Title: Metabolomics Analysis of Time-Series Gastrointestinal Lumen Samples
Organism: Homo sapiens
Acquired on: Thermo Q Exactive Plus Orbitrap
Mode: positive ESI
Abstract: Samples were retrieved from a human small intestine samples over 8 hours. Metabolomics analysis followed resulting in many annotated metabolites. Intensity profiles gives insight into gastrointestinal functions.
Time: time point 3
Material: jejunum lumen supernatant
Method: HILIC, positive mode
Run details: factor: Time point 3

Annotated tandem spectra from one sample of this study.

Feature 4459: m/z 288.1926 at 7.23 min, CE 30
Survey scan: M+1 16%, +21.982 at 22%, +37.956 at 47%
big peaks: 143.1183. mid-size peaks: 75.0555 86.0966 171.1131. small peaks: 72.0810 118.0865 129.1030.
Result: Likely formula C13H25N3O4 ([M+H]+, ion C13H26N3O4+).
Peaks: 72.0810 = C4H10N+; 75.0555 = C2H7N2O+; 86.0966 = C5H12N+; 118.0865 = C5H12NO2+ loss of C8H14N2O2; 129.1030 = C6H13N2O+ loss of C7H13NO3; 143.1183 = C7H15N2O+ loss of C6H11NO3; 171.1131 = C8H15N2O2+ loss of C5H11NO2
Chance of each structure for C13H25N3O4 [M+H]+: Gly-Ile-Val, CCC(C)C(NC(=O)CN)C(=O)NC(C(=O)O)C(C)C 23%; Gly-Leu-Val, CC(C)CC(NC(=O)CN)C(=O)NC(C(=O)O)C(C)C 7%; not listed 70%

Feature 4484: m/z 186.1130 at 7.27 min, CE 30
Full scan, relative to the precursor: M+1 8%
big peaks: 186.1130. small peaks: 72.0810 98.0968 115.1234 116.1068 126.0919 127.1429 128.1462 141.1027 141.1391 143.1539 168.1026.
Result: Likely formula C9H15NO3 ([M+H]+, ion C9H16NO3+).
Peaks: 72.0810 = C4H10N+ loss of C5H6O3; 98.0968 = C6H12N+ loss of C3H4O3; 116.1068 = C6H14NO+ loss of C3H2O2; 126.0919 = C7H12NO+ loss of C2H4O2; 168.1026 = C9H14NO2+ loss of H2O; 186.1130 = precursor
Chance of each structure for C9H15NO3 [M+H]+: Ecgonine, CN1C2CCC1C(C(=O)O)C(O)C2 30%; 3-(2-oxoazepan-1-yl)propanoic acid, O=C(O)CCN1CCCCCC1=O 6%; not listed 64%

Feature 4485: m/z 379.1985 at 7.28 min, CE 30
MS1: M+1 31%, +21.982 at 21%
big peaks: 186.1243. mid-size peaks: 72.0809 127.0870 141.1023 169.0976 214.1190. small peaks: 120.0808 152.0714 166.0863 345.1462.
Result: Ion formula C18H27N4O5+; adduct and structure open.
Peaks: 72.0809 = C4H10N+; 120.0808 = C8H10N+; 127.0870 = C6H11N2O+; 141.1023 = C7H13N2O+; 152.0714 = C8H10NO2+; 166.0863 = C9H12NO2+; 169.0976 = C8H13N2O2+; 186.1243 = C8H16N3O2+ loss of C10H11NO3; 214.1190 = C9H16N3O3+ loss of C9H11NO2

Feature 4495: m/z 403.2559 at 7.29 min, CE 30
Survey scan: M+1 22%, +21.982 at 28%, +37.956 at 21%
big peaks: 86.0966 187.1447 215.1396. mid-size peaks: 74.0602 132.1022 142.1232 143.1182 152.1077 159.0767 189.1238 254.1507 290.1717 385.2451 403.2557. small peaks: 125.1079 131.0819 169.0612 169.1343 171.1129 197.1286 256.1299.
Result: Likely formula C18H34N4O6 ([M+H]+, ion C18H35N4O6+). Class: Polypeptides.
Peaks: 74.0602 = C3H8NO+; 86.0966 = C5H12N+; 125.1079 = C7H13N2+; 131.0819 = C5H11N2O2+; 132.1022 = C6H14NO2+; 142.1232 = C8H16NO+; 143.1182 = C7H15N2O+; 152.1077 = C9H14NO+; 159.0767 = C6H11N2O3+; 169.0612 = C7H9N2O3+; 169.1343 = C9H17N2O+; 171.1129 = C8H15N2O2+; 187.1447 = C9H19N2O2+; 189.1238 = C8H17N2O3+; 197.1286 = C10H17N2O2+; 215.1396 = C10H19N2O3+ loss of C8H16N2O3; 254.1507 = C12H20N3O3+ loss of C6H15NO3; 256.1299 = C11H18N3O4+ loss of C7H17NO2; 290.1717 = C12H24N3O5+ loss of C6H11NO; 385.2451 = C18H33N4O5+ loss of H2O; 403.2557 = precursor

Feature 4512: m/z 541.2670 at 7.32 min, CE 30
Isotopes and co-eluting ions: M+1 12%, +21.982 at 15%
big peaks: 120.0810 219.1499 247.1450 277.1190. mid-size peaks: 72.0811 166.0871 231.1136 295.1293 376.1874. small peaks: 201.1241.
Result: Likely formula C28H36N4O7 ([M+H]+, ion C28H37N4O7+).
Peaks: 72.0811 = C4H10N+; 120.0810 = C8H10N+; 166.0871 = C9H12NO2+; 201.1241 = C9H17N2O3+; 219.1499 = C13H19N2O+; 231.1136 = C13H15N2O2+; 247.1450 = C14H19N2O2+; 277.1190 = C14H17N2O4+; 295.1293 = C14H19N2O5+; 376.1874 = C19H26N3O5+ loss of C9H11NO2
Chance of each structure for C28H36N4O7 [M+H]+: CC(C)C(NC(=O)C(N)Cc1ccccc1)C(=O)NC(CCC(=O)O)C(=O)NC(Cc1ccccc1)C(=O)O (in silico) 17%; not listed 83%

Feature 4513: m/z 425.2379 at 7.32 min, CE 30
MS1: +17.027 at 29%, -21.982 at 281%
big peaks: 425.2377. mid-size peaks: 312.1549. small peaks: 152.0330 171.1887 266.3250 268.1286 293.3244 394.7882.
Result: Likely formula C18H34N4O6 ([M+Na]+, ion C18H34N4NaO6+).

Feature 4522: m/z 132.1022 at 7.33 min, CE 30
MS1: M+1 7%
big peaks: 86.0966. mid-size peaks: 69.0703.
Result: Ion formula C6H14NO2+; adduct and structure open. Class: Carboxylic acids and derivatives. May be an in-source fragment.
Peaks: 69.0703 = C5H9+ loss of CH5NO2; 86.0966 = C5H12N+ loss of CH2O2

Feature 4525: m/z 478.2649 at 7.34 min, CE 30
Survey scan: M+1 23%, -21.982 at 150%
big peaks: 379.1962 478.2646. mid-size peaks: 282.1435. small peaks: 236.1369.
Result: Likely formula C21H37N5O6 ([M+Na]+, ion C21H37N5NaO6+).
Peaks: 282.1435 = C11H21N3NaO4+ loss of C10H16N2O2; 379.1962 = C16H28N4NaO5+ loss of C5H9NO; 478.2646 = precursor
